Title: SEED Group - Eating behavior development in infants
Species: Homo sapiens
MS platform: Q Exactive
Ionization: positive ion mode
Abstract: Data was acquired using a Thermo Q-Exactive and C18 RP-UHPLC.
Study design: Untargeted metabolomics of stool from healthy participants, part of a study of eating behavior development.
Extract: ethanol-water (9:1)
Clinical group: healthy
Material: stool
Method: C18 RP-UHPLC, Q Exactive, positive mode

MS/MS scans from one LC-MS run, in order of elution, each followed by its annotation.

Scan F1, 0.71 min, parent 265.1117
69.070	2
70.065	4
72.081	2
81.045	3
81.070	2
84.081	20 = C5H10N+
85.065	2
86.096	22 = C5H12N+
87.044	2
103.123	3
111.044	4
116.071	4
121.065	8 = C8H9O+
122.071	100 = C6H8N3+
123.075	2
127.075	5
128.107	3
136.062	2
144.048	25 = C6H10NOS+
146.081	3
164.107	4
181.133	7
194.117	2
203.130	2
212.128	10
218.983	2
229.155	7
230.139	2
247.165	6
Ion formula C12H17N4OS+; adduct and structure open. Class: Diazines.

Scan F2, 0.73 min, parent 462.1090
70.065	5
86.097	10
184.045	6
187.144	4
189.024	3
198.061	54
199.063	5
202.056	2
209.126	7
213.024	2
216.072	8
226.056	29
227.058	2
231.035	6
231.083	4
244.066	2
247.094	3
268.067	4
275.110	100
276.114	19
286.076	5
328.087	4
Unknown.

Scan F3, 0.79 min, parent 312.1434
57.034	5
70.065	7
83.049	4 = C5H7O+
85.029	6 = C4H5O2+
87.032	7
91.054	15 = C7H7+
103.054	4 = C8H7+
105.070	3 = C8H9+
120.081	40 = C8H10N+
129.054	4
130.065	18 = C9H8N+
131.049	5 = C9H7O+
132.081	22 = C9H10N+
144.081	5 = C10H10N+
145.073	31
156.081	3 = C11H10N+
162.092	5 = C10H12NO+
166.086	9 = C9H12NO2+
169.134	3
174.091	14 = C11H12NO+
176.071	4
178.086	7 = C10H12NO2+
190.086	5
197.128	4
212.107	8 = C14H14NO+
213.124	4
220.097	3 = C12H14NO3+ loss of C3H8O3
230.118	7 = C14H16NO2+ loss of CH6O4
248.128	88 = C14H18NO3+ loss of CH2O2 + H2O
249.132	6
258.112	8 = C15H16NO3+ loss of 3 H2O
266.138	11 = C14H20NO4+ loss of CH2O2
276.123	99 = C15H18NO4+ loss of 2 H2O
277.126	8
294.133	100 = C15H20NO5+ loss of H2O
295.136	8
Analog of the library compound (O=CC(NC(Cc1ccccc1)C(=O)O)C(O)C(O)C(O)CO); mass difference -15.9949, -O. Formula C15H21NO6, [M+H]+. The scaffold is a hypothesis.

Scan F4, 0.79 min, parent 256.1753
89.060	100 = C4H9O2+
90.063	2
107.070	2
133.086	57
151.096	5
177.112	8 = C8H17O4+ loss of C2H9NO2
195.124	3
232.928	2
239.149	45
240.152	3
C10H22O6, [M+NH4]+: pentaethylene glycol or an isomer (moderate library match). OCCOCCOCCOCCOCCO

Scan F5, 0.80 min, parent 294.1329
57.034	8 = C3H5O+
70.065	8 = C4H8N+
81.070	11 = C6H9+
85.028	9 = C4H5O2+
86.097	13 = C5H12N+
87.032	13
88.039	9 = C3H6NO2+
91.054	29 = C7H7+
109.065	17 = C7H9O+
113.060	12 = C6H9O2+
114.103	11
120.081	55 = C8H10N+
127.075	10 = C7H11O2+
130.065	24 = C9H8N+
131.049	10 = C9H7O+
132.081	34 = C9H10N+
137.060	94 = C8H9O2+
144.081	7 = C10H10N+
145.032	10
145.073	45
155.070	34 = C8H11O3+
166.087	8 = C9H12NO2+
173.081	35 = C8H13O4+
173.140	9
174.092	22 = C11H12NO+
178.086	7 = C10H12NO2+
212.107	13 = C14H14NO+ loss of CH6O4
230.118	11 = C14H16NO2+ loss of CH2O2 + H2O
248.128	100 = C14H18NO3+ loss of CH2O2
258.080	10
258.112	12 = C15H16NO3+ loss of 2 H2O
266.139	9 = C14H20NO4+ loss of CO
276.123	95 = C15H18NO4+ loss of H2O
277.074	20
277.122	8
294.133	42 = C15H20NO5+ precursor
Ion formula C15H20NO5+; adduct and structure open.

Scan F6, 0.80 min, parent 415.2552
70.065	67 = C4H8N+
72.081	19 = C4H10N+
89.060	10 = C4H9O2+
133.086	5
171.149	13 = C9H19N2O+
199.108	4
199.144	4 = C10H19N2O2+
215.139	2
217.119	100 = C9H17N2O4+
218.122	6
Likely formula C19H34N4O6 ([M+H]+, ion C19H35N4O6+).
Structure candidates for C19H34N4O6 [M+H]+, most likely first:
CC(C)C(N)C(=O)NC(C(=O)N1CCCC1C(=O)NC(C(=O)O)C(C)O)C(C)C (in silico) 0.20
other 0.80

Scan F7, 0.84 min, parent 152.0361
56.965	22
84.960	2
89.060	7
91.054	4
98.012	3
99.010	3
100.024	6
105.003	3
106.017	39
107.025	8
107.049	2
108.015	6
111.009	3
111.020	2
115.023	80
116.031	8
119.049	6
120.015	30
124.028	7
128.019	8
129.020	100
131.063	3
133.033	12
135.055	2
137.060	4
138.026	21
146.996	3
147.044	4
Not annotated.

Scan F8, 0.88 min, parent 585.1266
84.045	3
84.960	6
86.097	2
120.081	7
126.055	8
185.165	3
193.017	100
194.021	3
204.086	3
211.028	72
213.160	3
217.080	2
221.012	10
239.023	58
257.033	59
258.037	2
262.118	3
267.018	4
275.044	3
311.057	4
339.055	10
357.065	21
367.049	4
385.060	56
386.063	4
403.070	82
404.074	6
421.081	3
No confident match or formula.

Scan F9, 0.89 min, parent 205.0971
118.065	10 = C8H8N+ loss of C3H5NO2
132.081	5 = C9H10N+ loss of C2H3NO2
144.081	14 = C10H10N+ loss of CH3NO2
146.060	86 = C9H8NO+ loss of C2H5NO
147.063	4
159.092	9 = C10H11N2+ loss of CH2O2
170.060	5 = C11H8NO+ loss of H2O + NH3
188.070	100 = C11H10NO2+ loss of NH3
189.074	5
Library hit: Tryptophan; C11H12N2O2; [M+H]+; NC(Cc1c[nH]c2ccccc12)C(=O)O. Ambiguous: O=C(O)CNCc1c[nH]c2ccccc12 fits too. (Indoles and derivatives)

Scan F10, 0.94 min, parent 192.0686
56.050	32 = C3H6N+
56.965	6
61.011	19 = C2H5S+
84.960	10
87.044	2
98.060	64 = C5H8NO+ loss of C2H6O2S
102.055	8 = C4H8NO2+ loss of C3H6OS
102.970	2
104.053	100 = C4H10NS+ loss of C3H4O3
105.056	2
115.023	2
121.065	2
129.020	7
133.032	35 = C5H9O2S+ loss of C2H5NO
138.025	2
144.066	87 = C6H10NO3+ loss of CH4S
145.069	3
146.063	16 = C6H12NOS+ loss of CH2O2
146.996	2
150.058	45 = C5H12NO2S+ loss of C2H2O
156.999	2
165.007	3
180.002	3
192.066	5
[M+H]+ of N-acetyl-dl-methionine (C7H13NO3S); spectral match. CSCCC(N=C(C)O)C(=O)O The isomer CCCC(=O)NC(CS)C(=O)O fits about as well. (Carboxylic acids and derivatives)

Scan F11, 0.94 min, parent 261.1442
84.044	34 = C4H6NO+
86.060	3 = C4H8NO+
86.096	100 = C5H12N+
87.100	2
130.050	16 = C5H8NO3+
132.102	70 = C6H14NO2+
142.050	3 = C6H8NO3+
169.086	3 = C9H13O3+ loss of C2H8N2O2
198.112	16 = C10H16NO3+ loss of CH5NO2
244.118	14 = C11H18NO5+ loss of NH3
Putatively gamma-Glutamylleucine (C11H20N2O5, [M+H]+): CC(C)CC(NC(=O)CCC(N)C(=O)O)C(=O)O Stereochemistry is not determined. Belongs to Organic acids and derivatives > Carboxylic acids and derivatives.

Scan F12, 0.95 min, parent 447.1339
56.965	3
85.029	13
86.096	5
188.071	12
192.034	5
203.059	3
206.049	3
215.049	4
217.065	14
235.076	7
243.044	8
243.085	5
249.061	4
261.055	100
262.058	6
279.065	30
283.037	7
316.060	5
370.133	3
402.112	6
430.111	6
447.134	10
No annotation.

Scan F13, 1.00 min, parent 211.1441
55.055	3 = C4H7+
56.965	2
70.065	3 = C4H8N+
83.049	1
84.081	3 = C5H10N+
84.960	2
86.096	4 = C5H12N+
87.044	32 = C4H7O2+
88.047	3
94.065	1
101.060	4 = C5H9O2+
111.092	28 = C6H11N2+
120.081	1
125.107	9 = C7H13N2+ loss of C4H6O2
134.096	1
148.112	63 = C10H14N+ loss of CH5NO2
149.116	3
162.112	2
165.007	2
175.123	50 = C11H15N2+ loss of 2 H2O
176.126	3
193.133	2
196.039	2
201.007	1
211.144	100 = C11H19N2O2+ precursor
Ion formula C11H19N2O2+; adduct and structure open.

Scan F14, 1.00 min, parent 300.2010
56.965	5
69.070	4 = C5H9+
70.065	24
71.049	10 = C4H7O+
72.081	19
81.070	4 = C6H9+
84.045	5
84.081	11
86.097	12
87.044	61 = C4H7O2+
88.047	13
89.060	100 = C4H9O2+
100.076	5
103.039	4
116.071	5
118.086	12
121.065	35 = C8H9O+
131.071	8 = C6H11O3+
133.086	51
140.002	8
155.082	6
158.013	9
176.100	4
177.113	20
186.007	5
186.923	5
204.018	8
204.934	13
219.123	8 = C10H19O5+ loss of C2H11NO2
222.945	6
239.148	4
248.940	9
271.096	5
272.077	6
276.954	6
283.175	28 = C12H27O7+ loss of NH3
Ion formula C12H30NO7+; adduct and structure open.

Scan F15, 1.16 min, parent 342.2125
70.065	14
72.081	5
74.060	7
84.081	7
85.029	27 = C4H5O2+
86.097	22
87.044	54 = C4H7O2+
89.060	100 = C4H9O2+
103.039	54 = C4H7O3+
109.076	33
110.071	18
121.065	10 = C8H9O+
129.055	65 = C6H9O3+
133.086	53
147.065	9 = C6H11O4+
156.077	25
163.075	4
165.103	7
173.080	17 = C8H13O4+
175.097	10 = C8H15O4+
177.112	53 = C8H17O4+
195.112	88
196.182	5
197.129	6
213.032	11
217.077	8
234.047	7
236.176	6
257.150	12
259.115	13
261.133	38 = C12H21O6+ loss of C2H11NO2
279.143	96 = C12H23O7+ loss of C2H9NO
296.871	7
297.154	19 = C12H25O8+ loss of C2H7N
314.881	22
332.892	9
Ion formula C14H32NO8+; adduct and structure open.

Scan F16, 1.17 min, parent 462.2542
85.029	3
89.060	100 = C4H9O2+
133.086	64
177.112	20 = C8H17O4+
195.123	4
239.149	3
283.175	87 = C12H27O7+
284.178	4
Likely formula C18H36O12 ([M+NH4]+, ion C18H40NO12+). Class: Organooxygen compounds.
Structure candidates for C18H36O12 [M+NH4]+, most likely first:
OCCOCCOCCOCCOCCOCCOC1OC(CO)C(O)C(O)C1O (in silico) 0.20
other 0.80

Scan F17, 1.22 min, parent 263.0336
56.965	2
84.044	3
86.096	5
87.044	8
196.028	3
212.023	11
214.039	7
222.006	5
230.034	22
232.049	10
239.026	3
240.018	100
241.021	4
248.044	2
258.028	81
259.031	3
Not annotated.

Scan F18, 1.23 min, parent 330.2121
57.034	10 = C3H5O+
59.050	2
70.065	5
75.044	9 = C3H7O2+
86.097	4
87.044	9 = C4H7O2+
89.060	100 = C4H9O2+
101.060	16 = C5H9O2+
107.070	5 = C4H11O3+
119.070	13 = C5H11O3+
131.071	2
133.086	73
134.089	2
145.086	3
151.097	3
163.096	8 = C7H15O4+
177.112	11 = C8H17O4+
195.123	3
207.123	3
221.139	3
239.149	7 = C10H23O6+ loss of C3H9NO2
313.185	43 = C13H29O8+ loss of NH3
314.188	3
Likely formula C13H28O8 ([M+NH4]+, ion C13H32NO8+). Class: Glycerolipids.
Structure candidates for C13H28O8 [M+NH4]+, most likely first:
OCCOCCOCCOCC(O)COCCOCCO (in silico) 0.07
OCCOCCOCCOCCOCC(O)COCCO (in silico) 0.04
pentaerythritol ethoxylate (3/4 EO/OH), OCCOCC(COCCO)(COCCO)COCCO 0.03
other 0.86
